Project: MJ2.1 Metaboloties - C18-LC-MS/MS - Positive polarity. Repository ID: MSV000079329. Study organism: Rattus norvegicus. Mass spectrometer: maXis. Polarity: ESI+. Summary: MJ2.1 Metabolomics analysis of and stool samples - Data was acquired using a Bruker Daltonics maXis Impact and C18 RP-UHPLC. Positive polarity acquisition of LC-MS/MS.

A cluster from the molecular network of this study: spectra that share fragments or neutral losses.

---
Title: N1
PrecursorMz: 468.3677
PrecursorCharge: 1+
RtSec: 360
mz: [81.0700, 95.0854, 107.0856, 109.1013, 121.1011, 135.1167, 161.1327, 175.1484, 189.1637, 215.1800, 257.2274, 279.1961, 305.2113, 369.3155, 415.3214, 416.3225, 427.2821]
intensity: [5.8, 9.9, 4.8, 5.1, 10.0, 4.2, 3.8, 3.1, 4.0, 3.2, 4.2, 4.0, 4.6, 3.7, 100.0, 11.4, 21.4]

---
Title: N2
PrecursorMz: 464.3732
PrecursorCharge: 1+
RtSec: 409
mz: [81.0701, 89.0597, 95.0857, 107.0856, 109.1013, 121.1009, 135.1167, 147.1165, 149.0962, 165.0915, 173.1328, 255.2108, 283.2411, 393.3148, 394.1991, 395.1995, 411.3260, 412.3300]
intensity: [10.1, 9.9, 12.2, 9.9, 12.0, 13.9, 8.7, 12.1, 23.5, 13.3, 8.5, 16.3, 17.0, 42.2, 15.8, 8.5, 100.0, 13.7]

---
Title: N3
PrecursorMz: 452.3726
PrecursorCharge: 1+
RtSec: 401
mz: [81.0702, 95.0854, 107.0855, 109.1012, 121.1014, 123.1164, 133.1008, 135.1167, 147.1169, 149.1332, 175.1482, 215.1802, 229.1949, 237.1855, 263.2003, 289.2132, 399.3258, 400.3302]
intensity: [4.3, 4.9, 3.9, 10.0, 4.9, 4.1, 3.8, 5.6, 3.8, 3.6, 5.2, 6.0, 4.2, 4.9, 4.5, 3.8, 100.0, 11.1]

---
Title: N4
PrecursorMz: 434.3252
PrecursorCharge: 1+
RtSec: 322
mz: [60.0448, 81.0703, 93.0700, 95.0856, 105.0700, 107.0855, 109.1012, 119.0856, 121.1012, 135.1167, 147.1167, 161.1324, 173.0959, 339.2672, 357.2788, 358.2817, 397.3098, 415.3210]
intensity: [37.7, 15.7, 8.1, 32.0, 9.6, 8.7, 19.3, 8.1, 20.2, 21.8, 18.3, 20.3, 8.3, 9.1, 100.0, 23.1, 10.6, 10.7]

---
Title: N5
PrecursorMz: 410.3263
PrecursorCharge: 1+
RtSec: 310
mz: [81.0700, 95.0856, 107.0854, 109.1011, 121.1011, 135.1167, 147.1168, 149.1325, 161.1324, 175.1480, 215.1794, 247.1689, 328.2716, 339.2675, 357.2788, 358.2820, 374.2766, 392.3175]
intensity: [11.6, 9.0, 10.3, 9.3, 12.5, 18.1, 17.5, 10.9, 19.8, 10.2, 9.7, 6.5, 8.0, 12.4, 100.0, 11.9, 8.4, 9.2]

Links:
N3 = N5 +C3H6 (42.0463)
N4 = N5 +C2 (23.9989)
N2 = N5 +C4H6 (54.0469)
N1 = N5 +C3H6O (58.0414)

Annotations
N5: Level 3: C24H40O4 | [M+NH4]+ | Deoxycholic acid or isomer | CC(CCC(=O)O)C1CCC2C3CCC4CC(O)CCC4(C)C3CC(O)C12C Ambiguous: ChenoDeoxyCholic acid (CC(CCC(=O)O)C1CCC2C3C(O)CC4CC(O)CCC4(C)C3CCC12C) fits too. Belongs to Steroids and steroid derivatives.
N3: Peaks explained: 399.3258 C27H43O2+, 215.1802 C16H23+, 135.1167 C10H15+, 109.1012 C8H13+. C27H50NO4+; most likely C27H46O4 as [M+NH4]+. No structure assigned. Class: Steroids and steroid derivatives. (p = 0.91)
N4: Ion formula probably C26H44NO4+.
N2: C28H50NO4+; most likely C28H46O4 as [M+NH4]+. No structure assigned. Class: Steroids and steroid derivatives.
N1: Fragments: 415.3214 C27H43O3+, 121.1011 C9H13+. Ion formula C27H50NO5+; adduct and structure open. Class: Steroids and steroid derivatives. (p = 1.00)
